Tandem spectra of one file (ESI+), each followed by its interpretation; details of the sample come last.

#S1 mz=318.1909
95.086 2
113.060 100 C6H9O2+
121.101 20 C9H13+
129.055 2
131.086 4
149.096 6 C10H13O+
161.027 4
177.091 21
181.122 16 C11H17O2+
191.107 13 C12H15O2+
209.117 16 C12H17O3+
241.143 29 C13H21O4+
269.139 19 C14H21O5+
277.140 2
Annotation?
C15H28NO6+; most likely C15H24O6 as [M+NH4]+. No structure assigned. Estimated probability 0.91. It comes off at 9.4 min.
Candidates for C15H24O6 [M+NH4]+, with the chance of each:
  0.07 2-[2-(2-prop-2-enoyloxypropoxy)propoxy]propyl prop-2-enoate, C=CC(=O)OCC(C)OCC(C)OCC(C)OC(=O)C=C
  0.04 C=C(C)C(=O)OCCOCCCOCCOC(=O)C(=C)C
  0.89 not listed

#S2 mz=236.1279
118.065 3
120.081 7 C8H10N+
134.097 42 C9H12N+
143.074 4
158.097 36 C11H12N+
159.065 19
176.107 4
177.115 6
186.091 77 C12H12NO+
218.118 100 C13H16NO2+
221.120 4
What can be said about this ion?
C13H18NO3+; most likely C13H17NO3 as [M+H]+. No structure assigned. Estimated probability 0.97. It comes off at 9.1 min.

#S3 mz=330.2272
81.071 5 C6H9+
93.070 2
95.086 7 C7H11+
97.065 4 C6H9O+
105.070 2
107.086 4
109.102 2
111.045 12 C6H7O2+
111.081 3
119.086 3
121.065 2
121.101 4
123.081 5 C8H11O+
131.086 4
133.101 3
135.117 6 C10H15+
137.096 3
139.076 2
145.101 7 C11H13+
147.117 4
157.102 3
159.117 3
161.097 5 C11H13O+
175.112 2
177.093 2
193.160 3
199.148 4
213.163 9
223.149 6
231.174 3
241.159 9 C17H21O+
249.185 33 C16H25O2+
259.170 15 C17H23O2+
267.197 9 C16H27O3+
277.180 100 C17H25O3+
295.190 75 C17H27O4+
Which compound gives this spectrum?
C17H32NO5+; most likely C17H28O5 as [M+NH4]+. No structure assigned. Estimated probability 0.96. It comes off at 8.9 min.

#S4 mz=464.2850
81.071 4
83.086 8 C6H11+
85.065 3
93.070 5 C7H9+
97.102 35 C7H13+
107.086 14 C8H11+
109.102 2
111.081 2
125.096 60 C8H13O+
135.081 11 C9H11O+
143.107 2
153.091 9 C9H13O2+
157.123 3
171.102 10 C9H15O3+
189.112 38 C9H17O4+
203.128 26 C10H19O4+
227.128 100 C12H19O4+
245.138 38 C12H21O5+
259.154 26 C13H23O5+
301.165 2
397.223 8 C21H33O7+
429.249 81 C22H37O8+
Annotation?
C22H42NO9+; most likely C22H38O9 as [M+NH4]+. No structure assigned. Estimated probability 1.00. It comes off at 9.3 min.
Candidates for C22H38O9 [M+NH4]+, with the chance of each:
  0.05 COC(=O)CCCCCCCC(=O)OCC(O)COC(=O)CCCCCCCC(=O)O (in silico)
  0.04 COC(=O)CCCCCCCC(=O)OC(CO)COC(=O)CCCCCCCC(=O)O (in silico)
  0.04 COC(=O)CCCCCCCC(=O)OCC(CO)OC(=O)CCCCCCCC(=O)O (in silico)
  0.87 not listed

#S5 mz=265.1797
81.071 3 C6H9+
93.070 4 C7H9+
95.086 5 C7H11+
105.070 4 C8H9+
107.086 6 C8H11+
109.102 4 C8H13+
119.086 7 C9H11+
131.086 6 C10H11+
133.101 7 C10H13+
135.081 4 C9H11O+
135.117 3 C10H15+
145.101 16 C11H13+
149.096 7 C10H13O+
150.104 5
159.117 20 C12H15+
161.096 5 C11H13O+
163.112 10 C11H15O+
173.096 6
173.132 6 C13H17+
175.112 4 C12H15O+
177.091 9 C11H13O2+
178.099 12
179.107 12
183.117 4
187.112 10 C13H15O+
187.149 5 C14H19+
189.128 18 C13H17O+
191.106 8 C12H15O2+
201.164 20 C15H21+
203.143 4 C14H19O+
205.122 3 C13H17O2+
211.148 13 C16H19+
219.174 55 C15H23O+
229.159 47 C16H21O+
247.169 100 C16H23O2+
265.182 8 C16H25O3+ (precursor)
Annotation?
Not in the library, but it fragments like Damsin (C=C1C(=O)OC2C1CCC(C)C1CCC(=O)C12C) offset by +16.0313 = +CH4. (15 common, 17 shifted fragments) Formula C16H24O3, [M+H]+. The formula is firmer than the structure. It comes off at 9.4 min.

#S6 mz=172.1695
80.096 1
88.076 21 C4H10NO+
88.953 1
89.071 1
90.075 1
95.086 1 C7H11+
97.065 1
100.076 1 C5H10NO+
102.092 11 C5H12NO+
109.102 1
116.107 3 C6H14NO+
125.961 1
130.061 3
148.977 3
172.170 100 C10H22NO+ (precursor)
What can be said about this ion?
C10H22NO+; most likely C10H21NO as [M+H]+. No structure assigned. Estimated probability 0.96. It comes off at 9.0 min.
Candidates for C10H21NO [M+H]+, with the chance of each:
  0.12 Decanamide, CCCCCCCCCC(N)=O
  0.07 N,N-Dimethyloctanamide, CCCCCCCC(=O)N(C)C
  0.81 not listed

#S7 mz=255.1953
81.070 7 C6H9+
83.086 13 C6H11+
85.065 11 C5H9O+
95.086 31 C7H11+
99.081 10 C6H11O+
107.086 38 C8H11+
109.102 66 C8H13+
111.081 13 C7H11O+
113.060 18 C6H9O2+
113.097 8 C7H13O+
119.086 9 C9H11+
121.101 49 C9H13+
123.081 13 C8H11O+
123.117 10 C9H15+
125.097 7 C8H13O+
133.101 8 C10H13+
135.117 26 C10H15+
137.096 22 C9H13O+
139.112 7 C9H15O+
141.091 6 C8H13O2+
151.112 19 C10H15O+
159.117 7 C12H15+
161.133 27 C12H17+
163.148 14 C12H19+
175.148 16 C13H19+
177.128 14 C12H17O+
177.164 27 C13H21+
179.143 30 C12H19O+
191.180 76 C14H23+
195.138 7 C12H19O2+
201.164 15 C15H21+
209.117 28
219.175 46 C15H23O+
237.113 11
237.185 100 C15H25O2+
255.194 29 C15H27O3+ (precursor)
Identity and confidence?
Composition C15H27O3+; not identified further. Estimated probability 1.00. It comes off at 9.2 min.

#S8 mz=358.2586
81.071 11 C6H9+
91.055 6 C7H7+
93.070 8 C7H9+
95.086 11 C7H11+
105.070 8 C8H9+
107.086 8 C8H11+
109.101 9 C8H13+
119.086 36 C9H11+
121.102 22 C9H13+
125.096 5 C8H13O+
131.085 7 C10H11+
133.101 37 C10H13+
135.117 8 C10H15+
137.096 21 C9H13O+
139.112 15 C9H15O+
147.081 6 C10H11O+
147.117 7 C11H15+
151.112 12 C10H15O+
161.096 8 C11H13O+
165.091 12 C10H13O2+
179.107 9 C11H15O2+
183.102 5 C10H15O3+
183.117 10 C14H15+
197.117 6 C11H17O3+
201.112 11 C10H17O4+
203.128 12 C10H19O4+
215.128 60 C11H19O4+
241.195 6 C18H25+
251.180 5
259.207 5 C18H27O+
269.190 9 C19H25O+
277.216 30 C18H29O2+
287.200 47
305.211 100 C19H29O3+
323.222 93 C19H31O4+
341.232 57 C19H33O5+
Which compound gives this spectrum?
Composition C19H36NO5+; not identified further. Estimated probability 1.00. It comes off at 9.2 min.

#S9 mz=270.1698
105.034 25 C7H5O+
106.964 3
107.086 3
109.102 5 C8H13+
121.102 16 C9H13+
123.081 13 C8H11O+
137.096 8 C9H13O+
161.133 21 C12H17+
163.076 5
167.106 7 C10H15O2+
177.090 4
177.130 4
179.071 6
193.123 5 C12H17O2+
217.122 22 C14H17O2+
217.158 4
227.241 4
228.112 4
235.133 25 C14H19O3+
235.169 6
253.144 100 C14H21O4+
253.175 5
253.181 5
270.170 14 C14H24NO4+ (precursor)
What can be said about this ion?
C14H24NO4+; most likely C14H20O4 as [M+NH4]+. No structure assigned. Estimated probability 0.95. It comes off at 9.0 min.
Candidates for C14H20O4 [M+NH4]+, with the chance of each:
  0.12 CC1CCC2CC(=O)OC3OC4(C)CCC1C23O4
  0.03 Talaperoxide d, CC1(C)CCC(=O)C2(C)OOC3CC12CCC3=O
  0.85 not listed

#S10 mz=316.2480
79.055 6 C6H7+
81.071 37 C6H9+
83.086 7 C6H11+
85.065 13 C5H9O+
93.070 9 C7H9+
95.086 44 C7H11+
97.065 8 C6H9O+
97.102 17 C7H13+
99.081 6 C6H11O+
107.086 16 C8H11+
109.102 29 C8H13+
111.081 17 C7H11O+
119.086 5 C9H11+
121.101 63 C9H13+
123.117 30 C9H15+
125.097 14 C8H13O+
133.101 10 C10H13+
135.117 38 C10H15+
137.133 13 C10H17+
139.112 6 C9H15O+
147.117 13 C11H15+
149.133 16 C11H17+
151.148 5 C11H19+
161.081 5 C7H13O4+
161.132 18 C12H17+
163.148 11 C12H19+
175.148 5
215.165 7 C12H23O3+
217.195 93 C16H25+
219.211 12 C16H27+
235.206 100 C16H27O+
237.221 15
245.190 6 C17H25O+
263.201 18 C17H27O2+
280.234 9
281.211 63 C17H29O3+
Annotation?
C17H34NO4+; most likely C17H30O4 as [M+NH4]+. No structure assigned. Estimated probability 0.94. It comes off at 9.4 min.

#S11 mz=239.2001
77.073 4
81.071 23 C6H9+
83.086 7 C6H11+
85.065 9 C5H9O+
89.060 6
93.071 6 C7H9+
95.086 21 C7H11+
97.101 5 C7H13+
99.045 7 C5H7O2+
99.081 7 C6H11O+
105.034 12
105.070 8 C8H9+
107.086 13 C8H11+
109.065 7 C7H9O+
109.102 18 C8H13+
113.060 5 C6H9O2+
121.102 16 C9H13+
123.081 27 C8H11O+
123.118 12 C9H15+
133.102 9
147.116 8
161.133 8 C12H17+
163.075 11
165.128 7 C11H17O+
166.087 11
178.078 6
179.086 32
179.143 10 C12H19O+
193.101 21
193.159 9 C13H21O+
211.169 100 C13H23O2+
221.098 6
221.154 8
239.201 9 C15H27O2+ (precursor)
What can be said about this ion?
C15H27O2+; most likely C15H26O2 as [M+H]+. No structure assigned. Estimated probability 0.90. It comes off at 9.3 min.
Candidates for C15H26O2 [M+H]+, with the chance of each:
  0.22 Geranyl 3-methylbutanoate, CC(C)=CCCC(C)=CCOC(=O)CC(C)C
  0.03 [(2E)-3,7-dimethylocta-2,6-dienyl] 2-methylbutanoate, CCC(C)C(=O)OCC=C(C)CCC=C(C)C
  0.75 not listed

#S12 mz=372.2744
81.071 18 C6H9+
83.086 7 C6H11+
91.055 6 C7H7+
93.070 7 C7H9+
95.086 14 C7H11+
99.045 11 C5H7O2+
105.070 7 C8H9+
107.086 8 C8H11+
109.102 30 C8H13+
111.044 5 C6H7O2+
119.086 6 C9H11+
121.101 10 C9H13+
123.118 5 C9H15+
131.086 6 C10H11+
133.102 7 C10H13+
135.117 10 C10H15+
137.133 5 C10H17+
145.102 5 C11H13+
147.117 11 C11H15+
149.097 4 C10H13O+
149.133 5 C11H17+
159.117 7 C12H15+
163.112 5 C11H15O+
185.132 5 C14H17+
201.148 18 C11H21O3+
223.133 7
241.144 7 C13H21O4+
273.222 11 C19H29O+
275.237 6 C19H31O+
283.263 7 C18H35O2+
291.232 29 C19H31O2+
301.216 26 C20H29O2+
309.241 18
319.227 100 C20H31O3+
337.202 5
337.237 89 C20H33O4+
Best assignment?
C20H38NO5+; most likely C20H34O5 as [M+NH4]+. No structure assigned. Estimated probability 0.93. It comes off at 9.2 min.

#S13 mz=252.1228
123.044 10 C7H7O2+
133.065 2
151.076 100 C9H11O2+
157.065 12 C11H9O+
175.075 24 C11H11O2+
193.086 75 C11H13O3+
235.097 6 C13H15O4+
252.122 5 C13H18NO4+ (precursor)
Annotation?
Composition C13H18NO4+; not identified further. Likely class: Phenol esters. Estimated probability 1.00. It comes off at 9.2 min.

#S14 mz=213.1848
79.055 5 C6H7+
81.070 49 C6H9+
83.086 14 C6H11+
84.960 2
85.065 14 C5H9O+
87.081 2
88.076 6
93.070 18 C7H9+
95.086 100 C7H11+
97.102 54 C7H13+
99.081 10 C6H11O+
107.074 7
107.086 43 C8H11+
109.102 32 C8H13+
111.081 7 C7H11O+
111.117 13 C8H15+
113.096 5 C7H13O+
119.073 9
120.081 3
121.101 62
123.117 5 C9H15+
125.096 7 C8H13O+
127.112 2
135.117 54 C10H15+
137.133 91 C10H17+
139.112 4
149.133 9 C11H17+
151.148 11 C11H19+
153.127 6 C10H17O+
155.143 10 C10H19O+
158.097 2
177.164 71 C13H21+
195.174 5 C13H23O+
198.091 16
213.185 51 C13H25O2+ (precursor)
Which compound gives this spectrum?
C13H25O2+; most likely C13H24O2 as [M+H]+. No structure assigned. Estimated probability 0.90. It comes off at 9.3 min.

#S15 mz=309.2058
79.054 3
81.071 7 C6H9+
91.055 3
93.070 10 C7H9+
95.050 4
95.086 8 C7H11+
97.065 6 C6H9O+
105.071 4 C8H9+
107.086 6 C8H11+
109.102 7 C8H13+
111.044 6 C6H7O2+
119.086 8 C9H11+
121.101 7 C9H13+
123.081 8 C8H11O+
133.101 5 C10H13+
135.118 5 C10H15+
137.096 6 C9H13O+
145.101 6 C11H13+
147.118 5 C11H15+
149.132 4
159.117 5 C12H15+
161.133 5 C12H17+
171.116 4
189.127 6 C13H17O+
207.175 4 C14H23O+
227.180 5 C17H23+
231.175 4 C16H23O+
237.164 6 C18H21+
245.190 8 C17H25O+
251.165 5 C15H23O3+
255.174 4 C18H23O+
263.201 49 C17H27O2+
273.185 12 C18H25O2+
291.162 5
291.195 100 C18H27O3+
309.204 29 C18H29O4+ (precursor)
Annotation?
Composition C18H29O4+; not identified further. Estimated probability 1.00. It comes off at 9.1 min.

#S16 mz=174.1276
85.088 1
132.081 10 C9H10N+
132.903 1
144.081 4 C10H10N+
145.089 4 C10H11N+•
146.097 3
158.096 4 C11H12N+
159.104 10 C11H13N+•
174.128 100 C12H16N+ (precursor)
What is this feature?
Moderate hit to 2,2,4-Trimethyl-1,2-dihydroquinoline, CC1=CC(C)(C)Nc2ccccc21; C12H15N as [M+H]+. The formula is firmer than the structure. Class: Quinolines and derivatives. It comes off at 8.9 min.

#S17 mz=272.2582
86.061 5 C4H8NO+
100.076 16 C5H10NO+
104.071 2
109.102 2
127.112 5 C8H15O+
133.101 3
135.080 11
137.096 3
139.075 5
145.101 2
151.112 6
155.107 4
163.075 4
181.086 9
195.138 7
199.097 55
237.185 10
254.248 100 C16H32NO+
255.159 3
272.259 31 C16H34NO2+ (precursor)
What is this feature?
C16H34NO2+; most likely C16H33NO2 as [M+H]+. No structure assigned. Estimated probability 0.95. It comes off at 9.1 min.

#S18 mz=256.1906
89.060 13
105.034 4
105.070 100 C8H9+
117.091 4 C6H13O2+
135.102 54 C6H15O3+
137.096 2
239.166 5 C14H23O3+
Annotation?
Composition C14H26NO3+; not identified further. Likely class: Benzene and substituted derivatives. Estimated probability 1.00. It comes off at 9.0 min.

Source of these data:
Source given for the study: environmental samples
Mass spectrometer: Q Exactive
Preparation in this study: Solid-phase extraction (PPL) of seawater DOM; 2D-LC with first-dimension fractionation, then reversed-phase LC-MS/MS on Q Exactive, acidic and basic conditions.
This injection: setting: surface seawater, pier; method: acidic mobile phase; material: seawater dissolved organic matter
Data set: 2D-DOM I
Accession: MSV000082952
